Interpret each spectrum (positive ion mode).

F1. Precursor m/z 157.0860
# intense
97.0652 [C6H9O+ (C2H4O2 lost)]; 111.0807 [C7H11O+ (CH2O2 lost)]
# moderate
72.0814; 86.0969; 93.0703 [C7H9+ (CH2O2 + H2O lost)]; 95.0860 [C7H11+ (CH2O3 lost)]; 115.0757 [C6H11O2+ (C2H2O lost)]; 157.0859 [C8H13O3+ (precursor)]
# faint
139.0753 [C8H11O2+ (H2O lost)]
Composition C8H13O3+; not identified further. Retention 7.3 min.

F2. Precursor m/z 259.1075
# intense
144.0808 [C10H10N+]; 259.1078 [C14H15N2O3+ (precursor)]
# moderate
70.0658 [C4H8N+]; 84.0813 [C5H10N+]; 86.0970; 88.0398 [C3H6NO2+]; 110.0715; 120.0810 [C8H10N+]; 125.0712 [C6H9N2O+]; 130.0652 [C9H8N+]; 170.0600 [C11H8NO+ (C3H7NO2 lost)]
# faint
72.0815 [C4H10N+]; 185.0918; 217.0964 [C12H13N2O2+ (C2H2O lost)]
C14H15N2O3+; most likely C14H14N2O3 as [M+H]+. No structure assigned. Retention 7.5 min.

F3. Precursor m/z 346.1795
# intense
70.0658 [C4H8N+]; 86.0970 [C5H12N+]; 87.1003; 248.1142
# moderate
71.0691; 72.0814 [C4H10N+]; 73.0847; 86.0606 [C4H8NO+]; 116.0709 [C5H10NO2+]; 117.0742; 169.1335 [C9H17N2O+]; 198.1321 [C11H20NS+]; 199.1806 [C11H23N2O+]; 200.1840; 228.1786 [C13H26NS+]; 247.1109 [C10H19N2O3S+ (C5H9NO lost)]; 304.1293; 329.2029
C15H28N3O4S+; most likely C15H27N3O4S as [M+H]+. No structure assigned. Retention 7.6 min.

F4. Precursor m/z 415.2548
# intense
70.0658 [C4H8N+]; 72.0815 [C4H10N+]; 86.0970 [C5H12N+]; 215.1391 [C10H19N2O3+]; 229.1547 [C11H21N2O3+]
# moderate
116.0709 [C5H10NO2+]; 159.1128 [C7H15N2O2+]; 173.1285 [C8H17N2O2+]; 187.1079 [C8H15N2O3+]; 189.1235 [C8H17N2O3+]; 199.1806 [C11H23N2O+]; 201.1234 [C9H17N2O3+]; 227.1756 [C12H23N2O2+]
# faint
87.0558 [C3H7N2O+]; 300.1916 [C14H26N3O4+]
C19H35N4O6+; most likely C19H34N4O6 as [M+H]+. No structure assigned. Retention 7.9 min.
Ranked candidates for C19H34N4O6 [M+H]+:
11% CCC(C)C(NC(=O)C1CCCN1C(=O)C(NC(=O)C(N)CO)C(C)C)C(=O)O
89% none of these

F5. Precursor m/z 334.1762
# intense
70.0658 [C4H8N+]; 120.0809 [C8H10N+]; 187.1077 [C8H15N2O3+]; 188.1112
# moderate
71.0691; 86.0969 [C5H12N+]; 87.1002; 116.0708 [C5H10NO2+]; 117.0744; 121.0843; 157.1334 [C8H17N2O+]; 158.1372; 218.1369; 246.1317; 260.0916 [C14H14NO4+ (C3H10N2 lost)]; 289.2020
# faint
142.0865 [C7H12NO2+]; 192.1213
C17H24N3O4+; most likely C17H23N3O4 as [M+H]+. No structure assigned. Retention 7.8 min.

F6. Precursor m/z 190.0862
# intense
105.0702 [C8H9+ (C3H3NO2 lost)]; 109.0287 [C6H5O2+ (C5H7N lost)]; 110.0604 [C6H8NO+ (C5H4O lost)]; 118.0655 [C8H8N+ (C3H4O2 lost)]; 121.0649 [C8H9O+ (C3H3NO lost)]; 133.0648 [C9H9O+ (C2H3NO lost)]; 146.0600 [C9H8NO+ (C2H4O lost)]; 150.0913; 164.0703 [C9H10NO2+ (C2H2 lost)]; 174.0549 [C10H8NO2+ (CH4 lost)]
# moderate
91.0547 [C7H7+ (C4H5NO2 lost)]; 98.0241 [C4H4NO2+ (C7H8 lost)]; 122.0602 [C7H8NO+ (C4H4O lost)]; 128.1071; 130.0652 [C9H8N+ (C2H4O2 lost)]; 132.0718; 144.0807 [C10H10N+ (CH2O2 lost)]; 146.0966 [C10H12N+ (CO2 lost)]
Composition C11H12NO2+; not identified further. Retention 8.0 min.

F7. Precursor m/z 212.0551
# intense
126.0550 [C6H8NO2+ (C3H2O3 lost)]; 152.0341 [C7H6NO3+ (C2H4O2 lost)]; 170.0446 [C7H8NO4+ (C2H2O lost)]; 171.1127; 194.0451 [C9H8NO4+ (H2O lost)]
# moderate
86.0969; 109.0286 [C6H5O2+]; 110.0602 [C6H8NO+]; 114.0915; 126.0913; 142.0498 [C6H8NO3+ (C3H2O2 lost)]; 148.0392 [C8H6NO2+ (CH2O2 + H2O lost)]; 150.0549 [C8H8NO2+ (CH2O3 lost)]; 154.0497 [C7H8NO3+ (C2H2O2 lost)]; 166.0501 [C8H8NO3+ (CH2O2 lost)]; 171.0989; 184.0629; 212.0551 [C9H10NO5+ (precursor)]
C9H10NO5+; most likely C9H9NO5 as [M+H]+. No structure assigned. Likely class: Benzene and substituted derivatives. Retention 7.8 min.

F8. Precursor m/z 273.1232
# intense
209.1071 [C14H13N2+ (CH2O2 + H2O lost)]; 255.1125 [C15H15N2O2+ (H2O lost)]
# moderate
103.0545 [C8H7+]; 118.0526; 182.0963 [C13H12N+ (C2H5NO3 lost)]; 273.1231 [C15H17N2O3+ (precursor)]
# faint
82.0656 [C5H8N+]
Composition C15H17N2O3+; not identified further. Likely class: Carboxylic acids and derivatives. Retention 8.0 min.

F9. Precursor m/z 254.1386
# intense
176.1069 [C11H14NO+ (C2H6O3 lost)]
# moderate
122.0602 [C7H8NO+]; 141.0658; 148.1120 [C10H14N+]; 162.0912 [C10H12NO+ (C3H8O3 lost)]; 254.1376 [C13H20NO4+ (precursor)]
# faint
150.0913 [C9H12NO+]; 208.1303
C13H20NO4+; most likely C13H19NO4 as [M+H]+. No structure assigned. Likely class: Carboxylic acids and derivatives. Retention 7.9 min.

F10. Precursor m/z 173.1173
# intense
95.0860 [C7H11+ (C2H6O3 lost)]
# moderate
85.0653 [C5H9O+ (C4H8O2 lost)]; 113.0964 [C7H13O+ (C2H4O2 lost)]; 145.0844
# faint
99.0808 [C6H11O+ (C3H6O2 lost)]
Composition C9H17O3+; not identified further. Retention 8.1 min.

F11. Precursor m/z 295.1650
# intense
86.0970 [C5H12N+]; 136.0758 [C8H10NO+]
# moderate
91.0547 [C7H7+]; 119.0494 [C8H7O+]; 136.0621; 137.0661; 165.0546 [C9H9O3+]; 182.0812 [C9H12NO3+]; 295.1648 [C15H23N2O4+ (precursor)]
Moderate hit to Ile-Tyr, CCC(C)C(N)C(=O)NC(Cc1ccc(O)cc1)C(=O)O; C15H22N2O4 as [M+H]+. The formula is firmer than the structure. Class: Organic acids and derivatives > Carboxylic acids and derivatives. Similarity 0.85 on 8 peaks. Retention 7.5 min.

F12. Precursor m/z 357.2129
# intense
70.0658 [C4H8N+]; 86.0970 [C5H12N+]; 132.1020 [C6H14NO2+]; 181.0971 [C9H13N2O2+]
# moderate
72.0815 [C4H10N+]; 84.0450 [C4H6NO+]; 116.0709 [C5H10NO2+]; 130.0863 [C6H12NO2+]; 209.0921 [C10H13N2O3+]; 229.1544 [C11H21N2O3+]
# faint
71.0691; 102.0554 [C4H8NO2+]; 245.1128 [C10H17N2O5+]
C16H29N4O5+; most likely C16H28N4O5 as [M+H]+. No structure assigned. Likely class: Carboxylic acids and derivatives. Retention 7.5 min.
Ranked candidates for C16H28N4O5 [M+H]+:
12% Gln-Leu-Pro, CC(C)CC(NC(=O)C(N)CCC(N)=O)C(=O)N1CCCC1C(=O)O
8% Gln-Ile-Pro, CCC(C)C(NC(=O)C(N)CCC(N)=O)C(=O)N1CCCC1C(=O)O
80% none of these

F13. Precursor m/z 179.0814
# intense
133.0758 [C8H9N2+ (CH2O2 lost)]; 138.0549 [C7H8NO2+ (C2H3N lost)]; 151.0865 [C8H11N2O+ (CO lost)]; 162.0185; 162.0548 [C9H8NO2+ (NH3 lost)]; 179.0817 [C9H11N2O2+ (precursor)]
# moderate
105.0702 [C8H9+ (CH2N2O2 lost)]; 109.0763 [C6H9N2+ (C3H2O2 lost)]; 119.0857; 133.0648; 133.1011; 134.0964; 136.0615; 137.0705 [C7H9N2O+ (C2H2O lost)]; 137.1070; 147.0442; 161.0711 [C9H9N2O+ (H2O lost)]; 161.1073
Composition C9H11N2O2+; not identified further. Retention 7.8 min.

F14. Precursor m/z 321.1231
# intense
321.1230 [C19H17N2O3+ (precursor)]
# moderate
70.0658 [C4H8N+]; 130.0652 [C9H8N+]; 158.0600 [C10H8NO+]; 173.0920; 174.0957; 258.0910 [C18H12NO+ (CH5NO2 lost)]; 276.1017 [C18H14NO2+ (CH3NO lost)]; 286.0860 [C19H12NO2+ (H2O + NH3 lost)]; 304.0965 [C19H14NO3+ (NH3 lost)]
# faint
71.0691; 120.0809 [C8H10N+]; 121.0844; 186.0548 [C11H8NO2+]; 198.0549 [C12H8NO2+]; 230.0961 [C17H12N+ (C2H5NO3 lost)]; 259.0752 [C18H11O2+ (CH6N2O lost)]; 287.0699
Composition C19H17N2O3+; not identified further. Retention 7.6 min.

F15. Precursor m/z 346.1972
# intense
72.0815 [C4H10N+]; 98.0605 [C5H8NO+]; 118.0865 [C5H12NO2+]; 144.0655 [C6H10NO3+]; 183.1128 [C9H15N2O2+]; 203.1390 [C9H19N2O3+]; 211.1077 [C10H15N2O3+]; 229.1182 [C10H17N2O4+]; 346.1972 [C15H28N3O6+ (precursor)]
# moderate
86.0970 [C5H12N+]; 137.1072 [C8H13N2+]; 138.0914 [C8H12NO+]; 157.1336 [C8H17N2O+]; 166.0863 [C9H12NO2+]; 212.0916 [C10H14NO4+]; 283.1650 [C14H23N2O4+ (CH5NO2 lost)]
# faint
70.0658 [C4H8N+]; 201.1235 [C9H17N2O3+]
C15H28N3O6+; most likely C15H27N3O6 as [M+H]+. No structure assigned. Likely class: Carboxylic acids and derivatives. Retention 8.1 min.

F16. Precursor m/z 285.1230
# intense
207.0918 [C14H11N2+ (C2H6O3 lost)]; 267.1125 [C16H15N2O2+ (H2O lost)]; 285.1234 [C16H17N2O3+ (precursor)]
# moderate
86.0970; 149.1073 [C9H13N2+]; 161.1073 [C10H13N2+]; 169.0759 [C11H9N2+]; 175.1229; 189.1023 [C11H13N2O+ (C5H4O2 lost)]; 203.1180 [C12H15N2O+ (C4H2O2 lost)]; 206.0838 [C14H10N2+•]; 208.0994 [C14H12N2+•]; 221.1072 [C15H13N2+ (CH2O2 + H2O lost)]; 221.1286; 231.1128 [C13H15N2O2+ (C3H2O lost)]; 249.1237; 267.1352; 267.1706
C16H17N2O3+; most likely C16H16N2O3 as [M+H]+. No structure assigned. Retention 7.9 min.
Ranked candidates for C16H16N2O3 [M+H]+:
49% 5-(9H-pyrido[3,4-b]indol-1-yl)pent-4-ene-1,2,3-triol, OCC(O)C(O)C=Cc1nccc2c1[nH]c1ccccc12
7% Fusarindole D, O=C(CCC(O)CO)c1nccc2c1[nH]c1ccccc12
5% Fusarindole E, O=C(c1nccc2c1[nH]c1ccccc12)C(O)CCCO
4% 4-benzo[g]quinoxalin-3-ylbutane-1,1,2-triol, OC(O)C(O)CCc1cnc2cc3ccccc3cc2n1
35% none of these

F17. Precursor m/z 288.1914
# intense
72.0814 [C4H10N+]; 73.0847; 86.0969 [C5H12N+]; 129.1023 [C6H13N2O+]; 130.1059
# moderate
81.0704 [C6H9+]; 87.1002; 123.1170 [C9H15+]; 132.1019 [C6H14NO2+]; 133.1054; 143.1178 [C7H15N2O+]; 144.1216; 157.0971 [C7H13N2O2+]; 158.1008; 172.1165; 189.1234 [C8H17N2O3+ (C5H9NO lost)]; 190.1267; 202.1073 [C9H16NO4+ (C4H10N2 lost)]
C13H26N3O4+; most likely C13H25N3O4 as [M+H]+. No structure assigned. Likely class: Carboxylic acids and derivatives. Retention 7.7 min.
Ranked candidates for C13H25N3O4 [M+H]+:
31% Gly-Val-Leu, CC(C)CC(NC(=O)C(NC(=O)CN)C(C)C)C(=O)O
7% Gly-Val-Ile, CCC(C)C(NC(=O)C(NC(=O)CN)C(C)C)C(=O)O
62% none of these

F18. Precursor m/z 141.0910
# intense
81.0704 [C6H9+ (C2H4O2 lost)]; 95.0859 [C7H11+ (CH2O2 lost)]
# moderate
79.0548 [C6H7+ (C2H6O2 lost)]; 85.0289 [C4H5O2+ (C4H8 lost)]; 93.0703 [C7H9+ (CH4O2 lost)]; 99.0808 [C6H11O+ (C2H2O lost)]; 123.0805 [C8H11O+ (H2O lost)]; 126.0312
Composition C8H13O2+; not identified further. Retention 7.9 min.

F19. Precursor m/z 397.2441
# intense
70.0658 [C4H8N+]; 86.0970 [C5H12N+]; 116.0708 [C5H10NO2+]
# moderate
71.0691; 87.1003; 117.0743; 141.1022 [C7H13N2O+]; 142.1060; 169.0971 [C8H13N2O2+]; 170.1008; 183.1492 [C10H19N2O+]; 184.1527; 187.1077 [C8H15N2O3+]; 188.1112; 211.1440 [C11H19N2O2+]; 212.1474; 283.1842; 285.1633
C19H33N4O5+; most likely C19H32N4O5 as [M+H]+. No structure assigned. Likely class: Polypeptides. Retention 7.7 min.

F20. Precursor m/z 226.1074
# intense
86.0970 [C5H12N+]; 99.0445 [C5H7O2+]; 126.0551 [C6H8NO2+]; 182.1176 [C10H16NO2+ (CO2 lost)]
# moderate
80.0501 [C5H6N+]; 83.0133 [C4H3O2+]; 84.0450 [C4H6NO+]; 85.0289 [C4H5O2+]; 112.0396 [C5H6NO2+]; 114.0552 [C5H8NO2+]; 115.0393 [C5H7O3+]; 140.0342 [C6H6NO3+ (C5H10O lost)]; 150.0912 [C9H12NO+ (C2H4O3 lost)]; 158.0448 [C6H8NO4+ (C5H8 lost)]; 168.0655 [C8H10NO3+ (C3H6O lost)]; 168.1017 [C9H14NO2+ (C2H2O2 lost)]; 172.0605 [C7H10NO4+ (C4H6 lost)]; 210.1111
Composition C11H16NO4+; not identified further. Retention 8.1 min.

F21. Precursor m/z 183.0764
# intense
137.0709 [C7H9N2O+ (CH2O2 lost)]; 147.0552 [C8H7N2O+ (2 H2O lost)]; 165.0658 [C8H9N2O2+ (H2O lost)]; 183.0765 [C8H11N2O3+ (precursor)]
# moderate
108.0685; 119.0606 [C7H7N2+ (CH2O2 + H2O lost)]; 138.0550 [C7H8NO2+ (CH3NO lost)]; 140.0681; 153.0659 [C7H9N2O2+ (CH2O lost)]; 166.0499 [C8H8NO3+ (NH3 lost)]
# faint
84.0813 [C5H10N+ (C3HNO3 lost)]; 92.0499 [C6H6N+ (C2H5NO3 lost)]; 110.0603 [C6H8NO+ (C2H3NO2 lost)]; 138.0786
Ion formula probably C8H11N2O3+. Another ion of the same compound would help confirm this. Retention 7.2 min.

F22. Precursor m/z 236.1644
# intense
218.1538 [C14H20NO+ (H2O lost)]; 236.1638 [C14H22NO2+ (precursor)]
# moderate
97.0652 [C6H9O+]; 109.1014 [C8H13+]; 113.0964 [C7H13O+]; 115.0756 [C6H11O2+]; 120.0810 [C8H10N+]; 121.0844; 122.0602 [C7H8NO+]; 133.0887; 136.0756 [C8H10NO+]; 148.0756 [C9H10NO+ (C5H12O lost)]; 159.0635; 162.0912 [C10H12NO+ (C4H10O lost)]; 176.1066 [C11H14NO+ (C3H8O lost)]; 208.1160; 218.0815; 219.0682
C14H22NO2+; most likely C14H21NO2 as [M+H]+. No structure assigned. Retention 7.8 min.

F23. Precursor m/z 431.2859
# intense
72.0815 [C4H10N+]; 86.0970 [C5H12N+]
# moderate
70.0658 [C4H8N+]; 73.0848; 87.1002; 110.0716 [C5H8N3+]; 141.1021 [C7H13N2O+]; 159.0920 [C10H11N2+]; 171.1492 [C9H19N2O+]; 172.1528; 185.1652 [C10H21N2O+]; 199.1441 [C10H19N2O2+]; 200.1476; 216.1425; 233.1498 [C10H21N2O4+]; 234.1528; 313.2315; 387.1942
C20H39N4O6+; most likely C20H38N4O6 as [M+H]+. No structure assigned. Retention 7.7 min.

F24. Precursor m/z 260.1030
# intense
130.0652 [C9H8N+]; 146.0600 [C9H8NO+]; 242.0923 [C13H12N3O2+ (H2O lost)]; 260.1040 [C13H14N3O3+ (precursor)]
# moderate
99.0557 [C4H7N2O+]; 115.0504 [C4H7N2O2+]; 127.0503 [C5H7N2O2+]; 134.0600 [C8H8NO+]; 157.0760 [C10H9N2+]; 158.0600 [C10H8NO+]; 166.0498; 170.0599; 175.0865 [C10H11N2O+ (C3H3NO2 lost)]; 187.0865 [C11H11N2O+ (C2H3NO2 lost)]; 214.0972 [C12H12N3O+ (CH2O2 lost)]
# faint
185.0707 [C11H9N2O+ (C2H5NO2 lost)]
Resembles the [M+H]+ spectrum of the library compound (CC(C)CC1NC(=O)C2CC3(O)c4ccccc4NC3N2C1=O, m/z 316.1656); the precursor differs by -C4H8. Ion C13H14N3O3+, neutral C13H13N3O3. The link is tentative. Retention 7.8 min.

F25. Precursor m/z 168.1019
# intense
93.0703 [C7H9+ (C2H5NO2 lost)]; 95.0859 [C7H11+ (C2H3NO2 lost)]; 105.0701 [C8H9+ (CH5NO2 lost)]; 112.0759 [C6H10NO+ (C3H4O lost)]; 140.0705 [C7H10NO2+ (C2H4 lost)]
# moderate
70.0657 [C4H8N+ (C5H6O2 lost)]; 81.0340 [C5H5O+ (C4H9NO lost)]; 81.0704 [C6H9+ (C3H5NO2 lost)]; 82.0656 [C5H8N+ (C4H6O2 lost)]; 95.0495 [C6H7O+ (C3H7NO lost)]; 98.0604 [C5H8NO+ (C4H6O lost)]; 110.0602 [C6H8NO+ (C3H6O lost)]; 123.0805 [C8H11O+ (CH3NO lost)]; 126.0550 [C6H8NO2+ (C3H6 lost)]; 133.0648 [C9H9O+ (H2O + NH3 lost)]; 150.0912 [C9H12NO+ (H2O lost)]; 151.0752 [C9H11O2+ (NH3 lost)]; 168.1015 [C9H14NO2+ (precursor)]
C9H14NO2+; most likely C9H13NO2 as [M+H]+. No structure assigned. Retention 7.4 min.
Ranked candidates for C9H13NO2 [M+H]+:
46% pyrithyldione, CCC1(CC)C(=O)C=CN=C1O
4% 2,5-Dihydrophenylalanine, NC(CC1=CCC=CC1)C(=O)O
50% none of these

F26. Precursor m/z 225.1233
# intense
70.0658 [C4H8N+]; 84.0449 [C4H6NO+]; 86.0969 [C5H12N+]; 116.0708 [C5H10NO2+]
# moderate
84.0812 [C5H10N+]; 105.0701 [C8H9+]; 129.1022 [C6H13N2O+ (C5H4O2 lost)]; 181.0970 [C9H13N2O2+ (C2H4O lost)]; 209.0923 [C10H13N2O3+ (CH4 lost)]
# faint
181.1329 [C10H17N2O+ (CO2 lost)]
Composition C11H17N2O3+; not identified further. Likely class: Carboxylic acids and derivatives. Retention 7.4 min.

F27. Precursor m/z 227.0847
# intense
120.0445 [C7H6NO+]; 163.0863 [C9H11N2O+ (CH4OS lost)]
# moderate
70.0657 [C4H8N+]; 84.0449 [C4H6NO+]; 92.0499 [C6H6N+]; 116.0708 [C5H10NO2+]; 119.0605 [C7H7N2+]; 125.0710 [C6H9N2O+]; 209.1282; 227.0836 [C10H15N2O2S+ (precursor)]
# faint
86.0969 [C5H12N+]
Composition C10H15N2O2S+; not identified further. Likely class: Benzene and substituted derivatives. Retention 7.7 min.

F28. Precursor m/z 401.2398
# intense
70.0658 [C4H8N+]; 229.1545 [C11H21N2O3+]
# moderate
86.0969 [C5H12N+]; 100.0760 [C5H10NO+]; 104.0532; 116.0708 [C5H10NO2+]; 127.0867 [C6H11N2O+]; 155.0814 [C7H11N2O2+]; 215.1389 [C10H19N2O3+]
# faint
112.0872 [C5H10N3+]; 145.0971 [C6H13N2O2+]; 225.1707 [C11H21N4O+]
C18H33N4O6+; most likely C18H32N4O6 as [M+H]+. No structure assigned. Retention 7.6 min.

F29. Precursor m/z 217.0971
# intense
158.0598 [C10H8NO+ (C2H5NO lost)]
# moderate
130.0651 [C9H8N+ (C3H5NO2 lost)]; 146.0599 [C9H8NO+ (C3H5NO lost)]; 157.0760 [C10H9N2+ (C2H4O2 lost)]; 175.0864 [C10H11N2O+ (C2H2O lost)]
# faint
217.0968 [C12H13N2O2+ (precursor)]
Composition C12H13N2O2+; not identified further. Retention 7.8 min.
Ranked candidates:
17% Bacilsubteramide A, CC(=O)NCCC1(O)C(=O)Nc2ccccc21 as [M+H-H2O]+
3% CC(=O)NCC=C1C(=O)Nc2ccccc21 as [M+H]+ (in silico)
80% none of these

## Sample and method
Species named by the depositors: Streptomyces
Instrument: Q Exactive
Run details: genotype: wild type; medium: MYM; extract: methanol
Project: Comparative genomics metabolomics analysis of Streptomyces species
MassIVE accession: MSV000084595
